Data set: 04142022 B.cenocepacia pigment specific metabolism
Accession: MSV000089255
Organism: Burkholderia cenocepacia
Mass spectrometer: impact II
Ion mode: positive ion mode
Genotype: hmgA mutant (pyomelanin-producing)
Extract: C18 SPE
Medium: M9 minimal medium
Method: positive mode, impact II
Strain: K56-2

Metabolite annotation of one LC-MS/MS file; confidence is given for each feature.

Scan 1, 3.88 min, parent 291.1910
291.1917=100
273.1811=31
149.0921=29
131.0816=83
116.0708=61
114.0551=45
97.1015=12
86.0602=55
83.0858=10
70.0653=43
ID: Ion C13H27N2O5+, likely [M+H]+ of C13H26N2O5; structure open. Class: Carboxylic acids and derivatives. Confidence 0.97.
Fragment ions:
- 291.1917 C13H27N2O5+ precursor
- 273.1811 C13H25N2O4+ (loss of H2O)
- 149.0921 C5H13N2O3+ (loss of C8H14O2)
- 131.0816 C5H11N2O2+ (loss of C8H16O3)
- 116.0708 C5H10NO2+ (loss of C8H17NO3)
- 114.0551 C5H8NO2+ (loss of C8H19NO3)
- 97.1015 C7H13+ (loss of C6H14N2O5)
- 86.0602 C4H8NO+
- 83.0858 C6H11+
- 70.0653 C4H8N+
Ranked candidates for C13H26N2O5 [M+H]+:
- CCCCCC(O)CC(=O)N(O)CCCC(N)C(=O)O (in silico) (0.16)
- none of these (0.84)

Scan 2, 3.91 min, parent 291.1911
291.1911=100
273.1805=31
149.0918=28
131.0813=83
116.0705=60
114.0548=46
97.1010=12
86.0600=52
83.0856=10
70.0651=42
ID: The ion is C13H27N2O5+. Class: Carboxylic acids and derivatives. Confidence 0.99.
Fragment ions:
- 291.1911 C13H27N2O5+ precursor
- 273.1805 C13H25N2O4+ (loss of H2O)
- 149.0918 C5H13N2O3+ (loss of C8H14O2)
- 131.0813 C5H11N2O2+ (loss of C8H16O3)
- 116.0705 C5H10NO2+ (loss of C8H17NO3)
- 114.0548 C5H8NO2+ (loss of C8H19NO3)
- 97.1010 C7H13+ (loss of C6H14N2O5)
- 86.0600 C4H8NO+
- 83.0856 C6H11+
- 70.0651 C4H8N+

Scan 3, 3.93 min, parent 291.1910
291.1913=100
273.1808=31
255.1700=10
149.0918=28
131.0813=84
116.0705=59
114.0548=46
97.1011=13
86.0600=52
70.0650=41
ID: The ion is C13H27N2O5+. Class: Carboxylic acids and derivatives. Confidence 0.99.
Fragment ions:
- 291.1913 C13H27N2O5+ precursor
- 273.1808 C13H25N2O4+ (loss of H2O)
- 255.1700 C13H23N2O3+ (loss of 2 H2O)
- 149.0918 C5H13N2O3+ (loss of C8H14O2)
- 131.0813 C5H11N2O2+ (loss of C8H16O3)
- 116.0705 C5H10NO2+ (loss of C8H17NO3)
- 114.0548 C5H8NO2+ (loss of C8H19NO3)
- 97.1011 C7H13+ (loss of C6H14N2O5)
- 86.0600 C4H8NO+
- 70.0650 C4H8N+

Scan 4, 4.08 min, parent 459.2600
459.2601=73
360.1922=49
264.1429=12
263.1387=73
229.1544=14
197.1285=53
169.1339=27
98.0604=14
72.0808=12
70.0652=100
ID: Ion C24H35N4O5+, likely [M+H]+ of C24H34N4O5; structure open. Class: Polypeptides. Confidence 1.00.
Fragment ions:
- 459.2601 C24H35N4O5+ precursor
- 360.1922 C19H26N3O4+ (loss of C5H9NO)
- 263.1387 C14H19N2O3+ (loss of C10H16N2O2)
- 229.1544 C11H21N2O3+
- 197.1285 C10H17N2O2+
- 169.1339 C9H17N2O+
- 98.0604 C5H8NO+
- 72.0808 C4H10N+
- 70.0652 C4H8N+
Ranked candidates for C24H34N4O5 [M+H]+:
- CC(C)C(N)C(=O)N1CCCC1C(=O)N1CCCC1C(=O)NC(Cc1ccccc1)C(=O)O (in silico) (0.22)
- none of these (0.78)

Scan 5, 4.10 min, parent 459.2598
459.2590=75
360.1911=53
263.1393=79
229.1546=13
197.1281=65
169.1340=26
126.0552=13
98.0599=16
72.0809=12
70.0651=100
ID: Ion C24H35N4O5+, likely [M+H]+ of C24H34N4O5; structure open. Class: Polypeptides. Confidence 1.00.
Fragment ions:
- 459.2590 C24H35N4O5+ precursor
- 360.1911 C19H26N3O4+ (loss of C5H9NO)
- 263.1393 C14H19N2O3+ (loss of C10H16N2O2)
- 229.1546 C11H21N2O3+
- 197.1281 C10H17N2O2+
- 169.1340 C9H17N2O+
- 126.0552 C6H8NO2+
- 98.0599 C5H8NO+
- 72.0809 C4H10N+
- 70.0651 C4H8N+
Ranked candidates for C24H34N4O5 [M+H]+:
- CC(C)C(N)C(=O)N1CCCC1C(=O)N1CCCC1C(=O)NC(Cc1ccccc1)C(=O)O (in silico) (0.22)
- none of these (0.78)

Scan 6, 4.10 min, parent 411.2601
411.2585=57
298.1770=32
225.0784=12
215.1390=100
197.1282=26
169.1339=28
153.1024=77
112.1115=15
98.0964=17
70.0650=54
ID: Ion C20H35N4O5+, likely [M+H]+ of C20H34N4O5; structure open. Class: Polypeptides. Confidence 0.97.
Fragment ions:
- 411.2585 C20H35N4O5+ precursor
- 298.1770 C16H26O5+•
- 225.0784 C14H11NO2+•
- 215.1390 C10H19N2O3+ (loss of C10H16N2O2)
- 197.1282 C10H17N2O2+
- 169.1339 C9H17N2O+
- 153.1024 C8H13N2O+
- 112.1115 C7H14N+
- 98.0964 C6H12N+
- 70.0650 C4H8N+

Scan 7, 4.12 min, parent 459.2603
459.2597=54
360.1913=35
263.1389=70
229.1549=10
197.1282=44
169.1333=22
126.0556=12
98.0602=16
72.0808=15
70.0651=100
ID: Ion C24H35N4O5+, likely [M+H]+ of C24H34N4O5; structure open. Class: Polypeptides. Confidence 1.00.
Fragment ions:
- 459.2597 C24H35N4O5+ precursor
- 360.1913 C19H26N3O4+ (loss of C5H9NO)
- 263.1389 C14H19N2O3+ (loss of C10H16N2O2)
- 229.1549 C11H21N2O3+
- 197.1282 C10H17N2O2+
- 169.1333 C9H17N2O+
- 126.0556 C6H8NO2+
- 98.0602 C5H8NO+
- 72.0808 C4H10N+
- 70.0651 C4H8N+
Ranked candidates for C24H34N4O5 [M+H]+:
- CC(C)C(N)C(=O)N1CCCC1C(=O)N1CCCC1C(=O)NC(Cc1ccccc1)C(=O)O (in silico) (0.22)
- none of these (0.78)

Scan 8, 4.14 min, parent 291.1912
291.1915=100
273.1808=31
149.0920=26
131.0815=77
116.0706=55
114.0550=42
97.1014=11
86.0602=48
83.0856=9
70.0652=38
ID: The ion is C13H27N2O5+. Class: Carboxylic acids and derivatives. Confidence 0.99.
Fragment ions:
- 291.1915 C13H27N2O5+ precursor
- 273.1808 C13H25N2O4+ (loss of H2O)
- 149.0920 C5H13N2O3+ (loss of C8H14O2)
- 131.0815 C5H11N2O2+ (loss of C8H16O3)
- 116.0706 C5H10NO2+ (loss of C8H17NO3)
- 114.0550 C5H8NO2+ (loss of C8H19NO3)
- 97.1014 C7H13+ (loss of C6H14N2O5)
- 86.0602 C4H8NO+
- 83.0856 C6H11+
- 70.0652 C4H8N+

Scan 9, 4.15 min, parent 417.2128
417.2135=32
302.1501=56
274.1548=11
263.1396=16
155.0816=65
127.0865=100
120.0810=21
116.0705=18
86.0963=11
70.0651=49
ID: Ion C21H29N4O5+, likely [M+H]+ of C21H28N4O5; structure open. Class: Polypeptides. Confidence 1.00.
Fragment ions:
- 417.2135 C21H29N4O5+ precursor
- 302.1501 C16H20N3O3+ (loss of C5H9NO2)
- 274.1548 C15H20N3O2+ (loss of C6H9NO3)
- 263.1396 C14H19N2O3+ (loss of C7H10N2O2)
- 155.0816 C7H11N2O2+
- 127.0865 C6H11N2O+
- 120.0810 C8H10N+
- 116.0705 C5H10NO2+
- 86.0963 C5H12N+
- 70.0651 C4H8N+
Ranked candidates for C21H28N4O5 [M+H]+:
- NCC(=O)N1CCCC1C(=O)NC(Cc1ccccc1)C(=O)N1CCCC1C(=O)O (in silico) (0.21)
- none of these (0.79)

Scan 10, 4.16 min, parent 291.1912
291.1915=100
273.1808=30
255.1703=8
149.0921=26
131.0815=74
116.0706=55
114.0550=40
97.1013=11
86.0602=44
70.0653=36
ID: The ion is C13H27N2O5+. Confidence 0.99.
Fragment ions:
- 291.1915 C13H27N2O5+ precursor
- 273.1808 C13H25N2O4+ (loss of H2O)
- 255.1703 C13H23N2O3+ (loss of 2 H2O)
- 149.0921 C5H13N2O3+ (loss of C8H14O2)
- 131.0815 C5H11N2O2+ (loss of C8H16O3)
- 116.0706 C5H10NO2+ (loss of C8H17NO3)
- 114.0550 C5H8NO2+ (loss of C8H19NO3)
- 97.1013 C7H13+ (loss of C6H14N2O5)
- 86.0602 C4H8NO+
- 70.0653 C4H8N+

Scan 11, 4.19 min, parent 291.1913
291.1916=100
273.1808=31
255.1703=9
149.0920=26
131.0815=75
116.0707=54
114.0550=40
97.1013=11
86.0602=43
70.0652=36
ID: The ion is C13H27N2O5+. Class: Carboxylic acids and derivatives. Confidence 0.99.
Fragment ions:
- 291.1916 C13H27N2O5+ precursor
- 273.1808 C13H25N2O4+ (loss of H2O)
- 255.1703 C13H23N2O3+ (loss of 2 H2O)
- 149.0920 C5H13N2O3+ (loss of C8H14O2)
- 131.0815 C5H11N2O2+ (loss of C8H16O3)
- 116.0707 C5H10NO2+ (loss of C8H17NO3)
- 114.0550 C5H8NO2+ (loss of C8H19NO3)
- 97.1013 C7H13+ (loss of C6H14N2O5)
- 86.0602 C4H8NO+
- 70.0652 C4H8N+

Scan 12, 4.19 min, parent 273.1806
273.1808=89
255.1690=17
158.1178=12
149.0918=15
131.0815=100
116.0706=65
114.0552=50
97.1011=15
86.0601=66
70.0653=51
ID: The ion is C13H25N2O4+. Class: Carboxylic acids and derivatives. Confidence 0.96.
Fragment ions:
- 273.1808 C13H25N2O4+ precursor
- 255.1690 C13H23N2O3+ (loss of H2O)
- 158.1178 C8H16NO2+ (loss of C5H9NO2)
- 149.0918 C5H13N2O3+ (loss of C8H12O)
- 131.0815 C5H11N2O2+ (loss of C8H14O2)
- 116.0706 C5H10NO2+ (loss of C8H15NO2)
- 114.0552 C5H8NO2+ (loss of C8H17NO2)
- 97.1011 C7H13+ (loss of C6H12N2O4)
- 86.0601 C4H8NO+ (loss of C9H17NO3)
- 70.0653 C4H8N+

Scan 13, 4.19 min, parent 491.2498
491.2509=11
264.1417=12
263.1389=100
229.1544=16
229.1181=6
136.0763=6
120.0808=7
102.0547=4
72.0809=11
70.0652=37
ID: The ion is C24H35N4O7+. Class: Carboxylic acids and derivatives. Confidence 1.00.
Fragment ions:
- 491.2509 C24H35N4O7+ precursor
- 263.1389 C14H19N2O3+
- 229.1544 C11H21N2O3+
- 229.1181 C10H17N2O4+
- 136.0763 C8H10NO+
- 120.0808 C8H10N+
- 102.0547 C4H8NO2+
- 72.0809 C4H10N+
- 70.0652 C4H8N+

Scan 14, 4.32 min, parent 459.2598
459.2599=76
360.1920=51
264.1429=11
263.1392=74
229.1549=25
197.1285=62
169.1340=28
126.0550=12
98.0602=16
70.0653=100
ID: Ion C24H35N4O5+, likely [M+H]+ of C24H34N4O5; structure open. Class: Polypeptides. Confidence 1.00.
Fragment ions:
- 459.2599 C24H35N4O5+ precursor
- 360.1920 C19H26N3O4+ (loss of C5H9NO)
- 263.1392 C14H19N2O3+ (loss of C10H16N2O2)
- 229.1549 C11H21N2O3+
- 197.1285 C10H17N2O2+
- 169.1340 C9H17N2O+
- 126.0550 C6H8NO2+
- 98.0602 C5H8NO+
- 70.0653 C4H8N+
Ranked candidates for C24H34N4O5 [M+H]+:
- CC(C)C(N)C(=O)N1CCCC1C(=O)N1CCCC1C(=O)NC(Cc1ccccc1)C(=O)O (in silico) (0.22)
- none of these (0.78)

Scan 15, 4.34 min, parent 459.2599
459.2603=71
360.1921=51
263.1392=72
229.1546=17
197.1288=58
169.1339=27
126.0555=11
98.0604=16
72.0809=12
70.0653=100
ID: Ion C24H35N4O5+, likely [M+H]+ of C24H34N4O5; structure open. Class: Polypeptides. Confidence 1.00.
Fragment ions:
- 459.2603 C24H35N4O5+ precursor
- 360.1921 C19H26N3O4+ (loss of C5H9NO)
- 263.1392 C14H19N2O3+ (loss of C10H16N2O2)
- 229.1546 C11H21N2O3+
- 197.1288 C10H17N2O2+
- 169.1339 C9H17N2O+
- 126.0555 C6H8NO2+
- 98.0604 C5H8NO+
- 72.0809 C4H10N+
- 70.0653 C4H8N+
Ranked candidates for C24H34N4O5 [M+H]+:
- CC(C)C(N)C(=O)N1CCCC1C(=O)N1CCCC1C(=O)NC(Cc1ccccc1)C(=O)O (in silico) (0.22)
- none of these (0.78)

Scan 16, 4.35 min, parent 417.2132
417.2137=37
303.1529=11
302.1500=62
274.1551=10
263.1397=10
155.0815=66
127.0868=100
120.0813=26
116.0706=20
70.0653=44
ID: Ion C21H29N4O5+, likely [M+H]+ of C21H28N4O5; structure open. Class: Polypeptides. Confidence 0.99.
Fragment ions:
- 417.2137 C21H29N4O5+ precursor
- 302.1500 C16H20N3O3+ (loss of C5H9NO2)
- 274.1551 C15H20N3O2+ (loss of C6H9NO3)
- 155.0815 C7H11N2O2+
- 127.0868 C6H11N2O+
- 120.0813 C8H10N+
- 116.0706 C5H10NO2+
- 70.0653 C4H8N+
Ranked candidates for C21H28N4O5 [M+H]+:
- NCC(=O)N1CCCC1C(=O)NC(Cc1ccccc1)C(=O)N1CCCC1C(=O)O (in silico) (0.21)
- none of these (0.79)

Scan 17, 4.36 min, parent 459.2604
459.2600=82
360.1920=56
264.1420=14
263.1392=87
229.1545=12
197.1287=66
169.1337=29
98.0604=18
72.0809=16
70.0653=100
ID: Ion C24H35N4O5+, likely [M+H]+ of C24H34N4O5; structure open. Class: Polypeptides. Confidence 1.00.
Fragment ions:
- 459.2600 C24H35N4O5+ precursor
- 360.1920 C19H26N3O4+ (loss of C5H9NO)
- 263.1392 C14H19N2O3+ (loss of C10H16N2O2)
- 229.1545 C11H21N2O3+
- 197.1287 C10H17N2O2+
- 169.1337 C9H17N2O+
- 98.0604 C5H8NO+
- 72.0809 C4H10N+
- 70.0653 C4H8N+
Ranked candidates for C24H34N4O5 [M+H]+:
- CC(C)C(N)C(=O)N1CCCC1C(=O)N1CCCC1C(=O)NC(Cc1ccccc1)C(=O)O (in silico) (0.22)
- none of these (0.78)

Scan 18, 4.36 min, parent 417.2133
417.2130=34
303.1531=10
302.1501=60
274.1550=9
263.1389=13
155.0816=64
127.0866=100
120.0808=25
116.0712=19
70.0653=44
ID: Ion C21H29N4O5+, likely [M+H]+ of C21H28N4O5; structure open. Class: Polypeptides. Confidence 0.99.
Fragment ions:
- 417.2130 C21H29N4O5+ precursor
- 302.1501 C16H20N3O3+ (loss of C5H9NO2)
- 274.1550 C15H20N3O2+ (loss of C6H9NO3)
- 263.1389 C14H19N2O3+ (loss of C7H10N2O2)
- 155.0816 C7H11N2O2+
- 127.0866 C6H11N2O+
- 120.0808 C8H10N+
- 116.0712 C5H10NO2+
- 70.0653 C4H8N+
Ranked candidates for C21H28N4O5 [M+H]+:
- NCC(=O)N1CCCC1C(=O)NC(Cc1ccccc1)C(=O)N1CCCC1C(=O)O (in silico) (0.21)
- none of these (0.79)

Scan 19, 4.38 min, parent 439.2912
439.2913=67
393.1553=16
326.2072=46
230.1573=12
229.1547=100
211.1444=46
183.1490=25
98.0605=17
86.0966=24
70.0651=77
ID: Ion C22H39N4O5+, likely [M+H]+ of C22H38N4O5; structure open. Class: Polypeptides. Confidence 0.98.
Fragment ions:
- 439.2913 C22H39N4O5+ precursor
- 326.2072 C16H28N3O4+ (loss of C6H11NO)
- 229.1547 C11H21N2O3+
- 211.1444 C11H19N2O2+
- 183.1490 C10H19N2O+
- 98.0605 C5H8NO+
- 86.0966 C5H12N+
- 70.0651 C4H8N+
Ranked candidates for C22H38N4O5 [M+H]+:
- CC(C)CC(N)C(=O)N1CCCC1C(=O)N1CCCC1C(=O)NC(CC(C)C)C(=O)O (0.04)
- CCC(C)C(NC(=O)C1CCCN1C(=O)C1CCCN1C(=O)C(N)CC(C)C)C(=O)O (in silico) (0.04)
- CCC(C)C(N)C(=O)N1CCCC1C(=O)N1CCCC1C(=O)NC(C(=O)O)C(C)CC (in silico) (0.03)
- CCC(C)C(N)C(=O)N1CCCC1C(=O)N1CCCC1C(=O)NC(CC(C)C)C(=O)O (in silico) (0.03)
- none of these (0.86)

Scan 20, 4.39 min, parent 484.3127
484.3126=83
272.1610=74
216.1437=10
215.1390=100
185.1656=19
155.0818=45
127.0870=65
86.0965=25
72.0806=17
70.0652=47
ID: Ion C23H42N5O6+, likely [M+H]+ of C23H41N5O6; structure open. Class: Polypeptides. Confidence 1.00.
Fragment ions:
- 484.3126 C23H42N5O6+ precursor
- 272.1610 C12H22N3O4+
- 215.1390 C10H19N2O3+
- 185.1656 C10H21N2O+
- 155.0818 C7H11N2O2+
- 127.0870 C6H11N2O+
- 86.0965 C5H12N+
- 72.0806 C4H10N+
- 70.0652 C4H8N+
Ranked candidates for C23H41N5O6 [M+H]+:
- CC(C)CC(NC(=O)C(N)C(C)C)C(=O)NCC(=O)N1CCCC1C(=O)NC(C(=O)O)C(C)C (0.47)
- CCC(C)C(NC(=O)C(N)C(C)C)C(=O)NCC(=O)N1CCCC1C(=O)NC(C(=O)O)C(C)C (in silico) (0.04)
- CCC(C)C(N)C(=O)NC(C(=O)NCC(=O)N1CCCC1C(=O)NC(C(=O)O)C(C)C)C(C)C (in silico) (0.04)
- none of these (0.45)

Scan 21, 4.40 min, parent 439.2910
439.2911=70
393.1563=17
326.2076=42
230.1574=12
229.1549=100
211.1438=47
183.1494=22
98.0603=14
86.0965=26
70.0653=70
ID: Ion C22H39N4O5+, likely [M+H]+ of C22H38N4O5; structure open. Class: Polypeptides. Confidence 0.98.
Fragment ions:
- 439.2911 C22H39N4O5+ precursor
- 326.2076 C16H28N3O4+ (loss of C6H11NO)
- 229.1549 C11H21N2O3+
- 211.1438 C11H19N2O2+
- 183.1494 C10H19N2O+
- 98.0603 C5H8NO+
- 86.0965 C5H12N+
- 70.0653 C4H8N+
Ranked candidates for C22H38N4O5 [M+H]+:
- CC(C)CC(N)C(=O)N1CCCC1C(=O)N1CCCC1C(=O)NC(CC(C)C)C(=O)O (0.04)
- CCC(C)C(NC(=O)C1CCCN1C(=O)C1CCCN1C(=O)C(N)CC(C)C)C(=O)O (in silico) (0.04)
- CCC(C)C(N)C(=O)N1CCCC1C(=O)N1CCCC1C(=O)NC(C(=O)O)C(C)CC (in silico) (0.03)
- CCC(C)C(N)C(=O)N1CCCC1C(=O)N1CCCC1C(=O)NC(CC(C)C)C(=O)O (in silico) (0.03)
- none of these (0.86)

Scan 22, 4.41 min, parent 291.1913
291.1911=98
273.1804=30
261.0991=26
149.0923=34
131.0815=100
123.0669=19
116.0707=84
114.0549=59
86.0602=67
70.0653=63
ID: Ion C13H27N2O5+, likely [M+H]+ of C13H26N2O5; structure open. Class: Carboxylic acids and derivatives. Confidence 0.95.
Fragment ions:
- 291.1911 C13H27N2O5+ precursor
- 273.1804 C13H25N2O4+ (loss of H2O)
- 149.0923 C5H13N2O3+ (loss of C8H14O2)
- 131.0815 C5H11N2O2+ (loss of C8H16O3)
- 123.0669 C7H9NO+•
- 116.0707 C5H10NO2+ (loss of C8H17NO3)
- 114.0549 C5H8NO2+ (loss of C8H19NO3)
- 86.0602 C4H8NO+
- 70.0653 C4H8N+
Ranked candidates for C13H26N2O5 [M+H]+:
- CCCCCC(O)CC(=O)N(O)CCCC(N)C(=O)O (in silico) (0.16)
- none of these (0.84)

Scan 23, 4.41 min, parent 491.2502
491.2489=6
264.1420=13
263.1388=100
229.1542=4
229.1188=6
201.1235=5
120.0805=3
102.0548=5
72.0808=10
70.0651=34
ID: The ion is C24H35N4O7+. Class: Carboxylic acids and derivatives. Confidence 1.00.
Fragment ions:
- 491.2489 C24H35N4O7+ precursor
- 263.1388 C14H19N2O3+
- 229.1188 C10H17N2O4+
- 201.1235 C9H17N2O3+
- 102.0548 C4H8NO2+
- 72.0808 C4H10N+
- 70.0651 C4H8N+

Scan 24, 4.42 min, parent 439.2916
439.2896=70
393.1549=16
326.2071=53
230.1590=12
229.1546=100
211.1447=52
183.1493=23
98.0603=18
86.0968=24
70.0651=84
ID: Ion C22H39N4O5+, likely [M+H]+ of C22H38N4O5; structure open. Class: Polypeptides. Confidence 0.98.
Fragment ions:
- 439.2896 C22H39N4O5+ precursor
- 326.2071 C16H28N3O4+ (loss of C6H11NO)
- 229.1546 C11H21N2O3+
- 211.1447 C11H19N2O2+
- 183.1493 C10H19N2O+
- 98.0603 C5H8NO+
- 86.0968 C5H12N+
- 70.0651 C4H8N+
Ranked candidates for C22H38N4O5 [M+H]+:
- CC(C)CC(N)C(=O)N1CCCC1C(=O)N1CCCC1C(=O)NC(CC(C)C)C(=O)O (0.04)
- CCC(C)C(NC(=O)C1CCCN1C(=O)C1CCCN1C(=O)C(N)CC(C)C)C(=O)O (in silico) (0.04)
- CCC(C)C(N)C(=O)N1CCCC1C(=O)N1CCCC1C(=O)NC(C(=O)O)C(C)CC (in silico) (0.03)
- CCC(C)C(N)C(=O)N1CCCC1C(=O)N1CCCC1C(=O)NC(CC(C)C)C(=O)O (in silico) (0.03)
- none of these (0.86)

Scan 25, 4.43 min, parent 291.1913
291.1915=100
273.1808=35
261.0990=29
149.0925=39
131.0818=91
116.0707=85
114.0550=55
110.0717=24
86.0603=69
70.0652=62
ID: Ion C13H27N2O5+, likely [M+H]+ of C13H26N2O5; structure open. Class: Carboxylic acids and derivatives. Confidence 0.94.
Fragment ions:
- 291.1915 C13H27N2O5+ precursor
- 273.1808 C13H25N2O4+ (loss of H2O)
- 149.0925 C5H13N2O3+ (loss of C8H14O2)
- 131.0818 C5H11N2O2+ (loss of C8H16O3)
- 116.0707 C5H10NO2+ (loss of C8H17NO3)
- 114.0550 C5H8NO2+ (loss of C8H19NO3)
- 86.0603 C4H8NO+
- 70.0652 C4H8N+
Ranked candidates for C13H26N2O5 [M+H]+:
- CCCCCC(O)CC(=O)N(O)CCCC(N)C(=O)O (in silico) (0.16)
- none of these (0.84)

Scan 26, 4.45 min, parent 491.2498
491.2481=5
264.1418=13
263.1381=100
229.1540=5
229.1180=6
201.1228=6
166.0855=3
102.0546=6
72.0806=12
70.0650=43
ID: The ion is C24H35N4O7+. Class: Carboxylic acids and derivatives. Confidence 1.00.
Fragment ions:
- 491.2481 C24H35N4O7+ precursor
- 263.1381 C14H19N2O3+
- 229.1540 C11H21N2O3+
- 229.1180 C10H17N2O4+
- 201.1228 C9H17N2O3+
- 102.0546 C4H8NO2+
- 72.0806 C4H10N+
- 70.0650 C4H8N+

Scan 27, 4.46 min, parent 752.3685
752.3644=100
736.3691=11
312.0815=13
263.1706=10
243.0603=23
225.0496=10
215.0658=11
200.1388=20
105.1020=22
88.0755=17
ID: Formula C40H46FN9O5 ([M+H]+), rings plus double bonds: 22. No structure assigned.
Fragment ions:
- 752.3644 C40H47FN9O5+ precursor
- 263.1706 C10H23N4O4+
- 215.0658 C8H11N2O5+
- 200.1388 C9H18N3O2+
- 105.1020 C4H13N2O+
- 88.0755 C4H10NO+

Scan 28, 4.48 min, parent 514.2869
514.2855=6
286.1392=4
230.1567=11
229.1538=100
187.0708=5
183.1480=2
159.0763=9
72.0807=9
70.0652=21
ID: Ion C23H40N5O8+, likely [M+H]+ of C23H39N5O8; structure open. Confidence 0.97.
Fragment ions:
- 514.2855 C23H40N5O8+ precursor
- 229.1538 C11H21N2O3+
- 187.0708 C7H11N2O4+
- 159.0763 C6H11N2O3+
- 72.0807 C4H10N+
- 70.0652 C4H8N+

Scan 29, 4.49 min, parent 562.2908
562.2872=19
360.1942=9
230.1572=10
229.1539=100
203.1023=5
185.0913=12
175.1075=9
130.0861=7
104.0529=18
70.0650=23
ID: Ion C24H44N5O8S+, likely [M+H]+ of C24H43N5O8S; structure open. Confidence 0.95.
Fragment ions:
- 562.2872 C24H44N5O8S+ precursor
- 360.1942 C16H30N3O4S+
- 229.1539 C11H21N2O3+
- 203.1023 C8H15N2O4+
- 185.0913 C8H13N2O3+
- 175.1075 C7H15N2O3+
- 130.0861 C6H12NO2+
- 104.0529 C4H10NS+
- 70.0650 C4H8N+
Ranked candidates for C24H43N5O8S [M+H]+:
- CSCCC(NC(=O)C(NC(=O)C(N)C(C)O)C(C)O)C(=O)N1CCCC1C(=O)NC(CC(C)C)C(=O)O (in silico) (0.07)
- CCC(C)C(NC(=O)C1CCCN1C(=O)C(CCSC)NC(=O)C(NC(=O)C(N)C(C)O)C(C)O)C(=O)O (in silico) (0.05)
- none of these (0.88)

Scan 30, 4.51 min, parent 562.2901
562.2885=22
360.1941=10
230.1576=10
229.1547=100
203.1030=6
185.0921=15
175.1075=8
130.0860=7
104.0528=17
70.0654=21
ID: Ion C24H44N5O8S+, likely [M+H]+ of C24H43N5O8S; structure open. Confidence 0.95.
Fragment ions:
- 562.2885 C24H44N5O8S+ precursor
- 360.1941 C16H30N3O4S+
- 229.1547 C11H21N2O3+
- 203.1030 C8H15N2O4+
- 185.0921 C8H13N2O3+
- 175.1075 C7H15N2O3+
- 130.0860 C6H12NO2+
- 104.0528 C4H10NS+
- 70.0654 C4H8N+
Ranked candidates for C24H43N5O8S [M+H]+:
- CSCCC(NC(=O)C(NC(=O)C(N)C(C)O)C(C)O)C(=O)N1CCCC1C(=O)NC(CC(C)C)C(=O)O (in silico) (0.07)
- CCC(C)C(NC(=O)C1CCCN1C(=O)C(CCSC)NC(=O)C(NC(=O)C(N)C(C)O)C(C)O)C(=O)O (in silico) (0.05)
- none of these (0.88)
